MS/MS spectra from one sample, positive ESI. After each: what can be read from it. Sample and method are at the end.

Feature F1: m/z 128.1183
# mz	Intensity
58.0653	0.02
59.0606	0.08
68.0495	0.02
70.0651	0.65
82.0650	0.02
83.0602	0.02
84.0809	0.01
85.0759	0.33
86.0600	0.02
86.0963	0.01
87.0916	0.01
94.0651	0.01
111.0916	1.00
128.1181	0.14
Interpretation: Ion C6H14N3+, likely [M+H]+ of C6H13N3; structure open. Estimated probability 0.91. RT 541 s.
Chance of each structure for C6H13N3 [M+H]+: 2-(2-methyl-4,5-dihydroimidazol-1-yl)ethanamine, CC1=NCCN1CCN (23%); (2-methyl-1,4,5,6-tetrahydropyrimidin-6-yl)methanamine, CC1=NCCC(CN)N1 (6%); 2,6-dimethyl-1,4,5,6-tetrahydropyrimidin-4-amine, CC1=NC(N)CC(C)N1 (4%); not listed (67%)
Peaks: 59.0606 = C2H7N2+ loss of C4H7N; 70.0651 = C4H8N+ loss of C2H6N2; 85.0759 = C4H9N2+ loss of C2H5N; 111.0916 = C6H11N2+ loss of NH3; 128.1181 = C6H14N3+ precursor

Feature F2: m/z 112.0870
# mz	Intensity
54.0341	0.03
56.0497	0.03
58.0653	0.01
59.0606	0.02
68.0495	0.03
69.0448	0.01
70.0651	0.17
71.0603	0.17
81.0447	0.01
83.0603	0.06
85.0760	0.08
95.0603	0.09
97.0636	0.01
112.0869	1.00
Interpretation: Ion formula C5H10N3+; adduct and structure open. Estimated probability 1.00. RT 540 s.
Peaks: 54.0341 = C3H4N+ loss of C2H6N2; 56.0497 = C3H6N+ loss of C2H4N2; 58.0653 = C3H8N+ loss of C2H2N2; 59.0606 = C2H7N2+ loss of C3H3N; 68.0495 = C4H6N+ loss of CH4N2; 69.0448 = C3H5N2+ loss of C2H5N; 70.0651 = C4H8N+ loss of CH2N2; 71.0603 = C3H7N2+ loss of C2H3N; 81.0447 = C4H5N2+ loss of CH5N; 83.0603 = C4H7N2+ loss of CH3N; 85.0760 = C4H9N2+ loss of HCN; 95.0603 = C5H7N2+ loss of NH3; 112.0869 = C5H10N3+ precursor

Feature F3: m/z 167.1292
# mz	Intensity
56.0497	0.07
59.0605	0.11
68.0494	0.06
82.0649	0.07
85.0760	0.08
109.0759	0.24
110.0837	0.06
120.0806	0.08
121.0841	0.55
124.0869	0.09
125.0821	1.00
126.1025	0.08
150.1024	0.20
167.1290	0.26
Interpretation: Ion formula C8H15N4+; adduct and structure open. Estimated probability 0.98. RT 541 s.
Peaks: 56.0497 = C3H6N+; 59.0605 = C2H7N2+; 68.0494 = C4H6N+ loss of C4H9N3; 82.0649 = C5H8N+ loss of C3H7N3; 85.0760 = C4H9N2+ loss of C4H6N2; 109.0759 = C6H9N2+ loss of C2H6N2; 124.0869 = C6H10N3+ loss of C2H5N; 125.0821 = C5H9N4+ loss of C3H6; 126.1025 = C6H12N3+ loss of C2H3N; 150.1024 = C8H12N3+ loss of NH3; 167.1290 = C8H15N4+ precursor

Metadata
Source: Mus musculus
Mass spectrometer: Q Exactive
Title: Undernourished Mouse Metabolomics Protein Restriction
